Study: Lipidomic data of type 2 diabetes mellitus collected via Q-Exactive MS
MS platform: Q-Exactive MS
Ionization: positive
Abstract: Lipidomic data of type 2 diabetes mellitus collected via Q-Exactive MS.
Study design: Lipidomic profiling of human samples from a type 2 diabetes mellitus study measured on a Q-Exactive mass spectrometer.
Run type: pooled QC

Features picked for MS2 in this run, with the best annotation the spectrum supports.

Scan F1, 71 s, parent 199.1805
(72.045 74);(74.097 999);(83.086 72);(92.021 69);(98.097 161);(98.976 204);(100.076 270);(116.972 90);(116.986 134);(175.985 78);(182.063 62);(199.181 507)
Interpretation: C11H23N2O+; most likely C11H22N2O as [M+H]+. No structure assigned.
Structure candidates for C11H22N2O [M+H]+, most likely first: 3-cyclohexyl-1,1-diethylurea, CCN(CC)C(=O)NC1CCCCC1, p=0.13 | none of these, p=0.87
Peaks: m/z 199.181 C11H23N2O+ (precursor) | m/z 100.076 C5H10NO+ (C6H13N lost) | m/z 98.097 C6H12N+ | m/z 83.086 C6H11+ | m/z 74.097 C4H12N+ | m/z 72.045 C3H6NO+

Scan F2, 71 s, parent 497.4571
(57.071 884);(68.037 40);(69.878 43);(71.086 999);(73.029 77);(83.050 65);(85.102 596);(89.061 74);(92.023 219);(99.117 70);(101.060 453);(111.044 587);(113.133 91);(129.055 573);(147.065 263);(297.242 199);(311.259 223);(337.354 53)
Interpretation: Ion formula C31H61O4+; adduct and structure open. Likely class: Fatty Acyls.
Peaks: m/z 311.259 C19H35O3+ | m/z 147.065 C6H11O4+ | m/z 129.055 C6H9O3+ | m/z 113.133 C8H17+ | m/z 111.044 C6H7O2+ | m/z 101.060 C5H9O2+ | m/z 99.117 C7H15+ | m/z 85.102 C6H13+ | m/z 83.050 C5H7O+ | m/z 73.029 C3H5O2+ | m/z 71.086 C5H11+ | m/z 57.071 C4H9+

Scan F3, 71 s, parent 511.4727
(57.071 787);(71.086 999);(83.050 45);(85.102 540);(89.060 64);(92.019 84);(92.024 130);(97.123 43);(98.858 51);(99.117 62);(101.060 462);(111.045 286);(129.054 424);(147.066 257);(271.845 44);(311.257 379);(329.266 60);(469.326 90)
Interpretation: Ion formula C32H63O4+; adduct and structure open.
Peaks: m/z 147.066 C6H11O4+ | m/z 129.054 C6H9O3+ | m/z 111.045 C6H7O2+ | m/z 101.060 C5H9O2+ | m/z 99.117 C7H15+ | m/z 85.102 C6H13+ | m/z 83.050 C5H7O+ | m/z 71.086 C5H11+ | m/z 57.071 C4H9+

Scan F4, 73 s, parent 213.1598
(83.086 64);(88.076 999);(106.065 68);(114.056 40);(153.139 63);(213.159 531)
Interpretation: Ion formula C11H21N2O2+; adduct and structure open. Likely class: Oxazinanes.
Peaks: m/z 213.159 C11H21N2O2+ (precursor) | m/z 153.139 C9H17N2+ (C2H4O2 lost) | m/z 114.056 C5H8NO2+ (C6H13N lost) | m/z 106.065 C7H8N+ | m/z 88.076 C4H10NO+ | m/z 83.086 C6H11+

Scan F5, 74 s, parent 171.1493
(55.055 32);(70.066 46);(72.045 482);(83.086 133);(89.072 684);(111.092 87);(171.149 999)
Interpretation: C9H19N2O+; most likely C9H18N2O as [M+H]+. No structure assigned.
Structure candidates for C9H18N2O [M+H]+, most likely first: 3-Cyclohexyl-1,1-dimethylurea, CN(C)C(=O)NC1CCCCC1, p=0.28 | none of these, p=0.72
Peaks: m/z 171.149 C9H19N2O+ (precursor) | m/z 111.092 C6H11N2+ (C3H8O lost) | m/z 89.072 C3H9N2O+ (C6H10 lost) | m/z 83.086 C6H11+ (C3H8N2O lost) | m/z 72.045 C3H6NO+ (C6H13N lost) | m/z 70.066 C4H8N+ | m/z 55.055 C4H7+

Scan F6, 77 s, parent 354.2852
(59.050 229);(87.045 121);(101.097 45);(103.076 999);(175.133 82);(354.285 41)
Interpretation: C17H40NO6+; most likely C17H36O6 as [M+NH4]+. No structure assigned. Likely class: Organooxygen compounds.
Structure candidates for C17H36O6 [M+NH4]+, most likely first: CCCCOCCOCCOCOCCOCCOCCCC, p=0.42 | none of these, p=0.58
Peaks: m/z 354.285 C17H40NO6+ (precursor) | m/z 175.133 C9H19O3+ | m/z 103.076 C5H11O2+ | m/z 101.097 C6H13O+ | m/z 87.045 C4H7O2+ | m/z 59.050 C3H7O+

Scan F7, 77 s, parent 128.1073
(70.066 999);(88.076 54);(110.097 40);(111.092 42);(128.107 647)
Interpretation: Ion formula C7H14NO+; adduct and structure open.
Peaks: m/z 128.107 C7H14NO+ (precursor) | m/z 110.097 C7H12N+ (H2O lost) | m/z 88.076 C4H10NO+ (C3H4 lost) | m/z 70.066 C4H8N+ (C3H6O lost)

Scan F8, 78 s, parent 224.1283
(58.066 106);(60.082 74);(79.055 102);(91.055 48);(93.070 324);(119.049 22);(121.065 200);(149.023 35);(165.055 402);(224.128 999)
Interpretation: Ion formula C12H18NO3+; adduct and structure open.
Structure candidates for C12H18NO3 [M]+, most likely first: tyrosine betaine, C[N+](C)(C)C(Cc1ccc(O)cc1)C(=O)O, p=0.10 | C[N+](C)(C)CC(OC(=O)O)c1ccccc1 (in silico), p=0.05 | none of these, p=0.85
Peaks: m/z 224.128 C12H18NO3+ (precursor) | m/z 165.055 C9H9O3+ (C3H9N lost) | m/z 121.065 C8H9O+ | m/z 119.049 C8H7O+ | m/z 93.070 C7H9+ | m/z 91.055 C7H7+ | m/z 79.055 C6H7+ | m/z 60.082 C3H10N+ | m/z 58.066 C3H8N+

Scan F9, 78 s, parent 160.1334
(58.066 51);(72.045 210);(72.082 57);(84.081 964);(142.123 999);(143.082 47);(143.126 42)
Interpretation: Ion formula C8H18NO2+; adduct and structure open.
Peaks: m/z 142.123 C8H16NO+ (H2O lost) | m/z 84.081 C5H10N+ (C3H8O2 lost) | m/z 72.082 C4H10N+ (C4H8O2 lost) | m/z 72.045 C3H6NO+ (C5H12O lost) | m/z 58.066 C3H8N+

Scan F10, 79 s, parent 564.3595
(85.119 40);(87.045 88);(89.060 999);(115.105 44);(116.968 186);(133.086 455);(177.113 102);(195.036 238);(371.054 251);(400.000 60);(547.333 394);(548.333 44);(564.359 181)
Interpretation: Formula C24H50O13, ion [M+NH4]+. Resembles dodecaethylene glycol (OCCOCCOCCOCCOCCOCCOCCOCCOCCOCCOCCOCCO) but not peak for peak; possibly an isomer. (Organic oxygen compounds > Organooxygen compounds).
Peaks: m/z 564.359 C24H54NO13+ (precursor) | m/z 547.333 C24H51O13+ (NH3 lost) | m/z 177.113 C8H17O4+ | m/z 133.086 C6H13O3+ | m/z 89.060 C4H9O2+ | m/z 87.045 C4H7O2+

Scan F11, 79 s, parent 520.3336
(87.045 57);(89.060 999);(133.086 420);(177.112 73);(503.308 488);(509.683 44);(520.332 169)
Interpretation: [M+NH4]+ of C22H46O12. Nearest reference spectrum undecaethylene glycol, OCCOCCOCCOCCOCCOCCOCCOCCOCCOCCOCCO; the fit is partial, so an isomer is as likely. Compound class: Organic oxygen compounds > Organooxygen compounds.
Peaks: m/z 520.332 C22H50NO12+ (precursor) | m/z 503.308 C22H47O12+ (NH3 lost) | m/z 177.112 C8H17O4+ | m/z 133.086 C6H13O3+ | m/z 89.060 C4H9O2+ | m/z 87.045 C4H7O2+

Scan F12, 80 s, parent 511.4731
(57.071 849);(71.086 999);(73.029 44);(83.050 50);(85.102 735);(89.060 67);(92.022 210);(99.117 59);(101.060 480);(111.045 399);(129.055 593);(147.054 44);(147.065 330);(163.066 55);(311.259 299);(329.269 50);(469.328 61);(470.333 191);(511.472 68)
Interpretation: Ion formula C32H63O4+; adduct and structure open. Likely class: Fatty Acyls.
Peaks: m/z 511.472 C32H63O4+ (precursor) | m/z 329.269 C19H37O4+ | m/z 311.259 C19H35O3+ | m/z 147.065 C6H11O4+ | m/z 129.055 C6H9O3+ | m/z 111.045 C6H7O2+ | m/z 101.060 C5H9O2+ | m/z 99.117 C7H15+ | m/z 85.102 C6H13+ | m/z 83.050 C5H7O+ | m/z 73.029 C3H5O2+ | m/z 71.086 C5H11+ | m/z 57.071 C4H9+

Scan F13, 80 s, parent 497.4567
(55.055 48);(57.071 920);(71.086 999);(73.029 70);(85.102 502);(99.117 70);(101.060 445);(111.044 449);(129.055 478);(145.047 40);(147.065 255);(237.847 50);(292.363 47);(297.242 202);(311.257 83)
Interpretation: Ion formula C31H61O4+; adduct and structure open. Likely class: Fatty Acyls.
Peaks: m/z 147.065 C6H11O4+ | m/z 129.055 C6H9O3+ | m/z 111.044 C6H7O2+ | m/z 101.060 C5H9O2+ | m/z 99.117 C7H15+ | m/z 85.102 C6H13+ | m/z 73.029 C3H5O2+ | m/z 71.086 C5H11+ | m/z 57.071 C4H9+ | m/z 55.055 C4H7+

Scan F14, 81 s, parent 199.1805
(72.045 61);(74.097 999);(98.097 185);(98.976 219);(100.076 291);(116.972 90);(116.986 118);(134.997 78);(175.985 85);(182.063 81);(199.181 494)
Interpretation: C11H23N2O+; most likely C11H22N2O as [M+H]+. No structure assigned.
Structure candidates for C11H22N2O [M+H]+, most likely first: 3-cyclohexyl-1,1-diethylurea, CCN(CC)C(=O)NC1CCCCC1, p=0.13 | none of these, p=0.87
Peaks: m/z 199.181 C11H23N2O+ (precursor) | m/z 100.076 C5H10NO+ (C6H13N lost) | m/z 98.097 C6H12N+ | m/z 74.097 C4H12N+ | m/z 72.045 C3H6NO+

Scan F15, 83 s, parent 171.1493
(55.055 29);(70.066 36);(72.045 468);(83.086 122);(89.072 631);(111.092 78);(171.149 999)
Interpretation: C9H19N2O+; most likely C9H18N2O as [M+H]+. No structure assigned.
Structure candidates for C9H18N2O [M+H]+, most likely first: 3-Cyclohexyl-1,1-dimethylurea, CN(C)C(=O)NC1CCCCC1, p=0.28 | none of these, p=0.72
Peaks: m/z 171.149 C9H19N2O+ (precursor) | m/z 111.092 C6H11N2+ (C3H8O lost) | m/z 89.072 C3H9N2O+ (C6H10 lost) | m/z 83.086 C6H11+ (C3H8N2O lost) | m/z 72.045 C3H6NO+ (C6H13N lost) | m/z 70.066 C4H8N+ | m/z 55.055 C4H7+

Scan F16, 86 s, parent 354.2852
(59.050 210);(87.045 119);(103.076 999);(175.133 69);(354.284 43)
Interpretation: C17H40NO6+; most likely C17H36O6 as [M+NH4]+. No structure assigned. Likely class: Organooxygen compounds.
Structure candidates for C17H36O6 [M+NH4]+, most likely first: CCCCOCCOCCOCOCCOCCOCCCC, p=0.42 | none of these, p=0.58
Peaks: m/z 354.284 C17H40NO6+ (precursor) | m/z 175.133 C9H19O3+ | m/z 103.076 C5H11O2+ | m/z 87.045 C4H7O2+ | m/z 59.050 C3H7O+

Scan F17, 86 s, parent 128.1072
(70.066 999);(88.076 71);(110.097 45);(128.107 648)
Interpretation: Ion formula C7H14NO+; adduct and structure open.
Peaks: m/z 128.107 C7H14NO+ (precursor) | m/z 110.097 C7H12N+ (H2O lost) | m/z 88.076 C4H10NO+ (C3H4 lost) | m/z 70.066 C4H8N+ (C3H6O lost)

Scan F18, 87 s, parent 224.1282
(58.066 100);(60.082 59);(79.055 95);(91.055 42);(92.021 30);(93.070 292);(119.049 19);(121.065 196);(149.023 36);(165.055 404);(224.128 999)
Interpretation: Ion formula C12H18NO3+; adduct and structure open.
Structure candidates for C12H18NO3 [M]+, most likely first: tyrosine betaine, C[N+](C)(C)C(Cc1ccc(O)cc1)C(=O)O, p=0.10 | C[N+](C)(C)CC(OC(=O)O)c1ccccc1 (in silico), p=0.05 | none of these, p=0.85
Peaks: m/z 224.128 C12H18NO3+ (precursor) | m/z 165.055 C9H9O3+ (C3H9N lost) | m/z 121.065 C8H9O+ | m/z 119.049 C8H7O+ | m/z 93.070 C7H9+ | m/z 91.055 C7H7+ | m/z 79.055 C6H7+ | m/z 60.082 C3H10N+ | m/z 58.066 C3H8N+

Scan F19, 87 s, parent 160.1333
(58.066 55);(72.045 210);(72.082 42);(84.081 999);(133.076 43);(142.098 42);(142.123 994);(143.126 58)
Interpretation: Ion formula C8H18NO2+; adduct and structure open.
Peaks: m/z 142.123 C8H16NO+ (H2O lost) | m/z 84.081 C5H10N+ (C3H8O2 lost) | m/z 72.082 C4H10N+ (C4H8O2 lost) | m/z 72.045 C3H6NO+ (C5H12O lost) | m/z 58.066 C3H8N+

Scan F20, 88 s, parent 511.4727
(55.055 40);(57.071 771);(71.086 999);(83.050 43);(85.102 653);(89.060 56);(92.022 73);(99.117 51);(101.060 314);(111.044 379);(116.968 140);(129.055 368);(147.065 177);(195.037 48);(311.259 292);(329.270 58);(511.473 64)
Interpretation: Ion formula C32H63O4+; adduct and structure open. Likely class: Fatty Acyls.
Peaks: m/z 511.473 C32H63O4+ (precursor) | m/z 329.270 C19H37O4+ | m/z 311.259 C19H35O3+ | m/z 147.065 C6H11O4+ | m/z 129.055 C6H9O3+ | m/z 111.044 C6H7O2+ | m/z 101.060 C5H9O2+ | m/z 99.117 C7H15+ | m/z 85.102 C6H13+ | m/z 83.050 C5H7O+ | m/z 71.086 C5H11+ | m/z 57.071 C4H9+ | m/z 55.055 C4H7+
